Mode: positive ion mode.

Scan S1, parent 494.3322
strong (>30%): 332.279 [C18H38NO4+] 494.333 [precursor]
medium (5-30%): 314.269 [C18H36NO3+] 333.283 476.323 [C24H46NO8+ (loss of H2O)]
weak (<5%): 61.029 85.028 91.039 97.029 224.113 270.243 296.258 315.272 454.152
Annotation: C24H48NO9+; most likely C24H47NO9 as [M+H]+. No structure assigned. Confidence 0.97. It comes off at 544 s.

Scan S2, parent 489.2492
strong (>30%): 245.128 [C14H17N2O2+]
medium (5-30%): 70.065 [C4H8N+] 89.060 133.086 246.132
weak (<5%): 87.044 [C4H7O2+] 102.068 120.081 [C8H10N+] 177.112 217.134
Annotation: Composition C28H33N4O4+; not identified further. Likely class: Carboxylic acids and derivatives. Confidence 1.00. It comes off at 406 s.

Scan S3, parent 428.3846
strong (>30%): 428.385 [precursor]
medium (5-30%): 298.274 [C18H36NO2+] 410.374 [C24H48N3O2+ (loss of H2O)]
weak (<5%): 84.081 [C5H10N+] 100.076 [C5H10NO+] 102.091 [C5H12NO+] 114.091 [C6H12NO+] 201.124 [C9H17N2O3+] 219.133 280.263 [C18H34NO+] 299.277 359.027 411.355 411.381
Annotation: Ion formula probably C24H50N3O3+. Confidence 0.82. It comes off at 541 s.

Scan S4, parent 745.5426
strong (>30%): 201.123 [C9H17N2O3+] 319.234 [C14H31N4O4+] 401.239 [C18H33N4O6+] 409.306
medium (5-30%): 84.081 [C5H10N+] 183.113 [C9H15N2O2+] 202.127 219.134 [C9H19N2O4+] 320.237 410.311 427.316 [C23H43N2O5+] 609.421 727.532 [C37H71N6O8+ (loss of H2O)] 745.543 [precursor]
Annotation: C37H73N6O9+; most likely C37H72N6O9 as [M+H]+. No structure assigned. Likely class: Fatty Acyls. Confidence 0.99. It comes off at 533 s.

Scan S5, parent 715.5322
strong (>30%): 319.234 [C14H31N4O4+] 379.295 [C22H39N2O3+]
medium (5-30%): 185.129 [C9H17N2O2+] 201.123 [C9H17N2O3+] 280.264 [C18H34NO+] 380.298 397.270 [C21H37N2O5+] 397.306 [C22H41N2O4+] 401.239 [C18H33N4O6+] 697.522 [C36H69N6O7+ (loss of H2O)] 715.533 [precursor]
weak (<5%): 84.081 [C5H10N+] 303.239 [C14H31N4O3+] 320.236
Annotation: C36H71N6O8+; most likely C36H70N6O8 as [M+H]+. No structure assigned. Likely class: Fatty Acyls. Confidence 0.91. It comes off at 516 s.
Ranked candidates for C36H70N6O8 [M+H]+: 21% CCCCCCCCCCCCC(=O)N(O)CCCCCNC(=O)CCC(=O)N(O)CCCCCNC(=O)CCC(=O)N(O)CCCCCN | 20% CC(C)CCCCCCCCCC(=O)N(O)CCCCCNC(=O)CCC(=O)N(O)CCCCCNC(=O)CCC(=O)N(O)CCCCCN | 59% other

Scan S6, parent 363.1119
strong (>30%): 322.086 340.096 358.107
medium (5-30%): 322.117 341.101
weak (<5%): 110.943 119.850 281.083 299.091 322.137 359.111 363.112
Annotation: No annotation. It comes off at 471 s.

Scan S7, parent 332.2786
strong (>30%): 314.269 [C18H36NO3+ (loss of H2O)] 332.279 [precursor]
medium (5-30%): 146.081 [C6H12NO3+] 296.258 [C18H34NO2+ (loss of 2 H2O)]
weak (<5%): 60.045 128.071 [C6H10NO2+] 210.222 248.237 252.232 [C16H30NO+ (loss of C2H8O3)] 266.248 270.243 [C16H32NO2+ (loss of C2H6O2)] 278.248 [C18H32NO+ (loss of 3 H2O)] 297.262 315.272
Annotation: C18H38NO4+; most likely C18H37NO4 as [M+H]+. No structure assigned. Confidence 0.96. It comes off at 556 s.
Ranked candidates for C18H37NO4 [M+H]+: 21% CCCCCCCCCCCCC(O)C1NC(CO)C(O)C1O | 18% batzellaside A, CCCCCCCCCCC(O)CC1CC(O)C(O)C(CO)N1 | 7% 1-dodecyl-2-(hydroxymethyl)piperidine-3,4,5-triol, CCCCCCCCCCCCN1CC(O)C(O)C(O)C1CO | 3% CCCCCCCCCCC(O)CC1NC(CO)C(O)CC1O (in silico) | 51% other

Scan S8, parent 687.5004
strong (>30%): 201.123 [C9H17N2O3+] 319.233 369.274 [C20H37N2O4+] 401.239 [C18H33N4O6+]
medium (5-30%): 84.081 183.113 [C9H15N2O2+] 370.278 487.385 [C25H51N4O5+] 569.390 [C29H53N4O7+] 687.500 [precursor]
weak (<5%): 165.102 [C9H13N2O+] 202.127 320.237 402.242
Annotation: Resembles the [M+H]+ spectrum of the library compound (CCCCCCCCCCCCCC(=O)N(O)CCCCCNC(=O)CCC(=O)N(O)CCCCCNC(=O)CCC(=O)N(O)CCCCCN, m/z 729.5484); the precursor differs by -C3H6. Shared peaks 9, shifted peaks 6. So [M+H]+ of C34H66N6O8. Reads as C3H6 fewer (shorter chain). The link is tentative. It comes off at 556 s.

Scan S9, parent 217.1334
strong (>30%): 172.112 [C12H14N+ (loss of CH3NO)] 217.133 [precursor]
medium (5-30%): 70.065 [C4H8N+] 155.070 189.139 [C12H17N2+ (loss of CO)]
weak (<5%): 82.065 105.070 111.044 120.081 [C8H10N+ (loss of C5H7NO)] 148.076 [C9H10NO+ (loss of C4H7N)] 150.077 162.077 173.081 173.115
Annotation: Composition C13H17N2O+; not identified further. Possibly formed in the source. Confidence 0.99. It comes off at 409 s.

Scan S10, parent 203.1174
strong (>30%): 144.081 [C10H10N+ (loss of C2H5NO)]
medium (5-30%): 186.091 [C12H12NO+ (loss of NH3)] 203.118 [precursor]
weak (<5%): 121.958 145.084 161.071 162.055 162.091
Annotation: C12H15N2O+; most likely C12H14N2O as [M+H]+. No structure assigned. Confidence 0.96. It comes off at 553 s.
Ranked candidates for C12H14N2O [M+H]+: 19% N-Acetyltryptamine, CC(=O)NCCc1c[nH]c2ccccc12 | 81% other

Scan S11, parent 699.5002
strong (>30%): 201.123 [C9H17N2O3+] 319.233 381.274 [C21H37N2O4+] 401.239 [C18H33N4O6+]
medium (5-30%): 84.081 183.113 [C9H15N2O2+] 202.127 499.384 699.500 [precursor]
weak (<5%): 165.102 [C9H13N2O+] 320.237 382.278 402.242 581.389 [C30H53N4O7+]
Annotation: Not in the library, but it fragments like a known compound (CCCCCCCCCCCCCC(=O)N(O)CCCCCNC(=O)CCC(=O)N(O)CCCCCNC(=O)CCC(=O)N(O)CCCCCN) offset by -30.0470 = -C2H6. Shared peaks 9, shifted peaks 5. Likely C35H66N6O8, observed as [M+H]+. The formula is firmer than the structure. It comes off at 559 s.

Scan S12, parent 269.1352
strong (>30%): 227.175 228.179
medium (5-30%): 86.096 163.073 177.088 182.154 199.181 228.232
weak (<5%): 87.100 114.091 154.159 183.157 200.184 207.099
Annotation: Unassigned. It comes off at 538 s.

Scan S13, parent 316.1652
strong (>30%): 298.155 [C17H20N3O2+ (loss of H2O)] 316.165 [precursor]
medium (5-30%): 86.096 [C5H12N+] 155.118 [C8H15N2O+] 171.113 [C8H15N2O2+] 175.086 [C10H11N2O+] 183.113 [C9H15N2O2+] 243.149 [C15H19N2O+ (loss of C2H3NO2)] 270.160 [C16H20N3O+ (loss of CH2O2)] 288.170 [C16H22N3O2+ (loss of CO)] 299.158
weak (<5%): 130.065 [C9H8N+] 134.060 [C8H8NO+] 146.060 [C9H8NO+]
Annotation: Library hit: CC(C)CC1NC(=O)C2CC3(O)c4ccccc4NC3N2C1=O; C17H21N3O3; [M+H]+. A positional isomer or stereoisomer could give the same spectrum. It comes off at 454 s.

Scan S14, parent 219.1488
strong (>30%): 120.081 [C8H10N+ (loss of C5H9NO)] 174.128 [C12H16N+ (loss of CH3NO)] 219.149 [precursor]
medium (5-30%): 72.081 [C4H10N+] 150.077 162.077 175.131
weak (<5%): 105.070 117.070 121.065 142.086 157.101 179.107
Annotation: Composition C13H19N2O+; not identified further. Confidence 1.00. It comes off at 507 s.
Ranked candidates: 15% 3-benzyl-6,6-dimethylpiperazin-2-one, CC1(C)CNC(Cc2ccccc2)C(=O)N1 as [M+H]+ | 4% 2-[(2-hydroxy-2-phenylethyl)amino]-3-methylbutanamide, CC(C)C(NCC(O)c1ccccc1)C(N)=O as [M+H-H2O]+ | 81% other

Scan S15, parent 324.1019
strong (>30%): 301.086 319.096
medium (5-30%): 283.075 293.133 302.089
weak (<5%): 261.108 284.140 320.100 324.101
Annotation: Not annotated. It comes off at 402 s.

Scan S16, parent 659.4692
strong (>30%): 201.123 [C9H17N2O3+] 319.234 [C14H31N4O4+] 341.243 [C18H33N2O4+] 401.240 [C18H33N4O6+]
medium (5-30%): 84.081 [C5H10N+] 89.060 183.113 [C9H15N2O2+] 342.246 459.355 [C23H47N4O5+] 541.359 [C27H49N4O7+] 659.470 [precursor]
weak (<5%): 202.127 320.237 402.243
Annotation: C32H63N6O8+; most likely C32H62N6O8 as [M+H]+. No structure assigned. Confidence 0.98. It comes off at 538 s.
Ranked candidates for C32H62N6O8 [M+H]+: 30% CCC(C)CCCCC(=O)N(O)CCCCCNC(=O)CCC(=O)N(O)CCCCCNC(=O)CCC(=O)N(O)CCCCCN | 3% CC(C)CCCCCC(=O)N(O)CCCCCNC(=O)CCC(=O)N(O)CCCCCNC(=O)CCC(=O)N(O)CCCCCN (in silico) | 67% other

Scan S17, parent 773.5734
strong (>30%): 201.123 [C9H17N2O3+] 319.234 401.239 [C18H33N4O6+] 437.338 455.348 [C25H47N2O5+]
medium (5-30%): 84.081 183.113 [C9H15N2O2+] 219.134 320.237 773.574 [precursor]
weak (<5%): 202.127 402.243 438.341 456.351
Annotation: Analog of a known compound (CCCCCCCCCCCCCC(=O)N(O)CCCCCNC(=O)CCC(=O)N(O)CCCCCNC(=O)CCC(=O)N(O)CCCCCN); mass difference +44.0262, +C2H4O. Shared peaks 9, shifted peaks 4. So [M+H]+ of C39H76N6O9. The link is tentative. It comes off at 557 s.

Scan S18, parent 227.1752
strong (>30%): 86.096 [C5H12N+] 199.180 [C11H23N2O+ (loss of CO)] 227.175 [precursor]
medium (5-30%): 154.159 [C10H20N+ (loss of C2H3NO2)] 182.154 [C11H20NO+ (loss of CH3NO)] 213.066
weak (<5%): 69.070 87.100 98.096 114.091 [C6H12NO+] 185.071 185.128 186.185 200.184
Annotation: Composition C12H23N2O2+; not identified further. Confidence 1.00. It comes off at 528 s.

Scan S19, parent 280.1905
strong (>30%): 262.180 [C16H24NO2+ (loss of H2O)] 280.191 [precursor]
medium (5-30%): 152.071 [C8H10NO2+] 168.102 [C9H14NO2+]
weak (<5%): 84.081 95.086 [C7H11+] 109.065 [C7H9O+] 126.091 [C7H12NO+] 233.154 [C15H21O2+ (loss of CH5NO)] 235.169 [C15H23O2+ (loss of CH3NO)] 237.185 [C15H25O2+ (loss of HNCO)] 239.090 263.164 [C16H23O3+ (loss of NH3)] 263.183
Annotation: C16H26NO3+; most likely C16H25NO3 as [M+H]+. No structure assigned. Confidence 0.95. It comes off at 521 s.

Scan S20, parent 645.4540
strong (>30%): 201.123 [C9H17N2O3+] 319.234 327.227 [C17H31N2O4+] 401.240 [C18H33N4O6+]
medium (5-30%): 84.081 183.113 [C9H15N2O2+] 202.127 445.339 [C22H45N4O5+] 527.342 [C26H47N4O7+] 645.454 [precursor]
weak (<5%): 89.060 165.102 [C9H13N2O+] 283.129 [C13H19N2O5+] 402.244
Annotation: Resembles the [M+H]+ spectrum of a known compound (CCCCCCCCCCCCCC(=O)N(O)CCCCCNC(=O)CCC(=O)N(O)CCCCCNC(=O)CCC(=O)N(O)CCCCCN, m/z 729.5484); the precursor differs by -C6H12. (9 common, 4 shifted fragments) Ion C31H61N6O8+, neutral C31H60N6O8. Suggests C6H12 fewer (shorter chain). The link is tentative. It comes off at 522 s.

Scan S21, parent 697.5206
strong (>30%): 201.123 [C9H17N2O3+] 319.233 [C14H31N4O4+] 379.295 [C22H39N2O3+]
medium (5-30%): 84.081 [C5H10N+] 185.128 [C9H17N2O2+] 280.263 [C18H34NO+] 303.239 [C14H31N4O3+] 380.298 385.244 [C18H33N4O5+] 395.290 [C22H39N2O4+] 497.406 [C27H53N4O4+] 697.521 [precursor]
weak (<5%): 183.113 401.239
Annotation: Composition C36H69N6O7+; not identified further. Another ion of the same compound would help confirm this. Confidence 0.90. It comes off at 568 s.

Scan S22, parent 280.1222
strong (>30%): 196.065 [C7H10N5S+ (loss of C5H8O)] 280.122 [precursor]
medium (5-30%): 262.112 [C12H16N5S+ (loss of H2O)]
weak (<5%): 197.069 208.065 245.085 263.116
Annotation: C12H18N5OS+; most likely C12H17N5OS as [M+H]+. No structure assigned. Confidence 0.97. It comes off at 550 s.
Ranked candidates for C12H17N5OS [M+H]+: 19% CSc1nc(NCC=C(C)CO)c2c(ncn2C)n1 | 6% CSc1nc(NCC=C(C)CO)c2ncn(C)c2n1 (in silico) | 4% CSc1nc(N(C)CC=C(C)CO)c2[nH]cnc2n1 (in silico) | 71% other

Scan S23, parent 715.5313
strong (>30%): 201.123 [C9H17N2O3+] 319.234 [C14H31N4O4+] 379.295 [C22H39N2O3+] 397.306 [C22H41N2O4+] 715.534 [precursor]
medium (5-30%): 84.081 [C5H10N+] 185.128 [C9H17N2O2+] 303.239 [C14H31N4O3+] 305.218 [C13H29N4O4+] 380.298 393.311 [C23H41N2O3+] 401.240 [C18H33N4O6+] 411.286 [C22H39N2O5+] 411.322 [C23H43N2O4+]
Annotation: C36H71N6O8+; most likely C36H70N6O8 as [M+H]+. No structure assigned. Confidence 0.90. It comes off at 538 s.
Ranked candidates for C36H70N6O8 [M+H]+: 21% CCCCCCCCCCCCC(=O)N(O)CCCCCNC(=O)CCC(=O)N(O)CCCCCNC(=O)CCC(=O)N(O)CCCCCN | 20% CC(C)CCCCCCCCCC(=O)N(O)CCCCCNC(=O)CCC(=O)N(O)CCCCCNC(=O)CCC(=O)N(O)CCCCCN | 59% other

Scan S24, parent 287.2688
strong (>30%): 84.081 [C5H10N+] 102.091 [C5H12NO+] 287.269 [precursor]
medium (5-30%): 86.096 [C5H12N+] 119.118 [C5H15N2O+] 120.081 [C8H10N+] 226.216 [C14H28NO+ (loss of C2H7NO)] 245.128 246.132 247.144 270.243 [C16H32NO2+ (loss of NH3)]
weak (<5%): 70.065 [C4H8N+] 95.085 [C7H11+] 101.107 [C5H13N2+]
Annotation: C16H35N2O2+; most likely C16H34N2O2 as [M+H]+. No structure assigned. Confidence 0.83. It comes off at 559 s.

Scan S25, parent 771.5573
strong (>30%): 201.123 [C9H17N2O3+] 319.233 401.239 [C18H33N4O6+] 453.332 [C25H45N2O5+]
medium (5-30%): 84.081 183.113 [C9H15N2O2+] 303.239 320.237 388.291 435.358 454.336 771.560 [precursor]
weak (<5%): 165.102 [C9H13N2O+] 202.127
Annotation: Level 3: related to the [M+H]+ ion of a known compound, CCCCCCCCCCCCCC(=O)N(O)CCCCCNC(=O)CCC(=O)N(O)CCCCCNC(=O)CCC(=O)N(O)CCCCCN, with +C2H2O (+42.0106 Da). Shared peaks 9, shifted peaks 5. Formula C39H74N6O9, [M+H]+. Treat the relationship as a lead only. It comes off at 566 s.

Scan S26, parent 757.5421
strong (>30%): 201.123 [C9H17N2O3+] 319.234 401.239 [C18H33N4O6+] 439.317 [C24H43N2O5+]
medium (5-30%): 84.081 183.113 [C9H15N2O2+] 303.239 421.342 440.320 757.539 [precursor]
weak (<5%): 165.102 [C9H13N2O+] 320.237 439.351 557.427 [C29H57N4O6+]
Annotation: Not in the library, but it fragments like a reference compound (CCCCCCCCCCCCCC(=O)N(O)CCCCCNC(=O)CCC(=O)N(O)CCCCCNC(=O)CCC(=O)N(O)CCCCCN) offset by +27.9949 = +CO. 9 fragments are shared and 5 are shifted. That gives C38H72N6O9 ([M+H]+). The formula is firmer than the structure. It comes off at 554 s.

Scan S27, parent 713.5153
strong (>30%): 201.123 [C9H17N2O3+] 319.234 395.290 [C22H39N2O4+] 401.239 [C18H33N4O6+]
medium (5-30%): 84.081 183.113 [C9H15N2O2+] 396.294 713.516 [precursor]
weak (<5%): 165.102 [C9H13N2O+] 202.127 320.237 402.243 513.401 [C27H53N4O5+] 595.406 [C31H55N4O7+]
Annotation: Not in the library, but it fragments like a known compound (CCCCCCCCCCCCCC(=O)N(O)CCCCCNC(=O)CCC(=O)N(O)CCCCCNC(=O)CCC(=O)N(O)CCCCCN) offset by -16.0313 = -CH4. (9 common, 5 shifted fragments) Ion C36H69N6O8+, neutral C36H68N6O8. The scaffold is a hypothesis. It comes off at 567 s.

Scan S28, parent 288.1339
strong (>30%): 195.076 [C9H11N2O3+ (loss of C6H7N)] 271.144
medium (5-30%): 125.071 [C6H9N2O+] 164.107 [C10H14NO+] 196.080 247.086 288.134 [precursor]
weak (<5%): 70.065 153.066 174.055 225.054 243.149 246.132 265.049
Annotation: Composition C15H18N3O3+; not identified further. Confidence 0.94. It comes off at 388 s.

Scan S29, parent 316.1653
strong (>30%): 298.155 [C17H20N3O2+ (loss of H2O)] 316.165 [precursor]
medium (5-30%): 130.065 [C9H8N+] 134.060 [C8H8NO+] 171.113 [C8H15N2O2+] 175.087 [C10H11N2O+] 183.113 [C9H15N2O2+] 243.149 [C15H19N2O+ (loss of C2H3NO2)] 270.160 [C16H20N3O+ (loss of CH2O2)] 288.170 [C16H22N3O2+ (loss of CO)] 299.158
weak (<5%): 146.060 [C9H8NO+] 155.118 [C8H15N2O+] 297.290
Annotation: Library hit: CC(C)CC1NC(=O)C2CC3(O)c4ccccc4NC3N2C1=O; C17H21N3O3; [M+H]+. Regioisomers cannot be ruled out by MS2. It comes off at 525 s.

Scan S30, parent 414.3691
strong (>30%): 414.370 [precursor]
medium (5-30%): 284.258 [C17H34NO2+] 396.359 [C23H46N3O2+ (loss of H2O)]
weak (<5%): 84.081 [C5H10N+] 100.076 [C5H10NO+] 102.091 [C5H12NO+] 201.124 [C9H17N2O3+] 266.248 [C17H32NO+] 293.134 344.977 346.676 397.342 [C23H45N2O3+ (loss of NH3)]
Annotation: Composition C23H48N3O3+; not identified further. Confidence 0.96. It comes off at 529 s.

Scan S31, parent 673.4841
strong (>30%): 201.123 [C9H17N2O3+] 319.234 355.259 [C19H35N2O4+] 401.240 [C18H33N4O6+]
medium (5-30%): 84.081 89.060 133.086 183.113 [C9H15N2O2+] 356.262 473.371 [C24H49N4O5+] 555.375 [C28H51N4O7+] 673.486 [precursor]
weak (<5%): 165.102 [C9H13N2O+] 320.237
Annotation: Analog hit: a known compound | CCCCCCCCCCCCCC(=O)N(O)CCCCCNC(=O)CCC(=O)N(O)CCCCCNC(=O)CCC(=O)N(O)CCCCCN | [M+H]+ | delta -56.0626 | -C4H8. (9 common, 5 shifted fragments) Formula C33H64N6O8, [M+H]+. Most simply C4H8 fewer (shorter chain), position undetermined. The formula is firmer than the structure. It comes off at 546 s.

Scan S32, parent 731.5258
strong (>30%): 201.123 [C9H17N2O3+] 319.234 395.291 401.240 [C18H33N4O6+] 413.301 [C22H41N2O5+]
medium (5-30%): 84.081 166.086 183.113 [C9H15N2O2+] 202.127 219.134 320.238 520.353 613.417 [C31H57N4O8+] 731.527 [precursor]
Annotation: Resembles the [M+H]+ spectrum of a known compound (CCCCCCCCCCCCCC(=O)N(O)CCCCCNC(=O)CCC(=O)N(O)CCCCCNC(=O)CCC(=O)N(O)CCCCCN, m/z 729.5484); the precursor differs by +O -CH2. (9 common, 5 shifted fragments) Likely C36H70N6O9, observed as [M+H]+. The scaffold is a hypothesis. It comes off at 559 s.

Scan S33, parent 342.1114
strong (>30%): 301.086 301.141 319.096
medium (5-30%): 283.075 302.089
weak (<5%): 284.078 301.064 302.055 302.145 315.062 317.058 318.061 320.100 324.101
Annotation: Unassigned. It comes off at 407 s.

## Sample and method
Organism: Micromonospora chokoriensis
Acquired on: Q Exactive
Study design: Micromonospora chokoriensis strains were grown on A1 agar and extracted to look for desferrioxamine and ferrioxamine siderophores.
Method: Q Exactive
Medium: A1 agar
Extract: Bligh and Dyer extraction, lower layer, methanol reconstituted
Dataset: Micromonospora DesFerrioxamines
Keywords: Micromonospora, Desferrioxamine, Ferrioxamine
